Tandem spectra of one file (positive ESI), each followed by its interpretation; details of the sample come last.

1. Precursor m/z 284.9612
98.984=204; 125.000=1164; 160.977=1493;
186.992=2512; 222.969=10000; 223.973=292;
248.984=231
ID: [M+H]+, C6H12Cl3O4P, O=P(OCCCl)(OCCCl)OCCCl, Tris(2-chloroethyl) phosphate [level 2]. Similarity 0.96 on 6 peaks. Eluted at 18.0 min.

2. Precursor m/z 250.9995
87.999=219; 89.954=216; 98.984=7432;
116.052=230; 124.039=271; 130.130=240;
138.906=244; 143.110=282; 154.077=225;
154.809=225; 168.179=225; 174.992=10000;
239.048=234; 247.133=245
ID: Unknown. Eluted at 18.4 min.

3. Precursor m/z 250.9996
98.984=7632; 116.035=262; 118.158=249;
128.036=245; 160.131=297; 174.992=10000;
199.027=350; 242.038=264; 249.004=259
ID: Ion formula C6H14Cl2O4P+; adduct and structure open. Possibly formed in the source. (p = 0.96). Eluted at 18.4 min.

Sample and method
Source: Palmaria palmata
Acquired on: LTQ Orbitrap
This injection: extract: ethyl acetate; material: seaweed tissue extract
Study: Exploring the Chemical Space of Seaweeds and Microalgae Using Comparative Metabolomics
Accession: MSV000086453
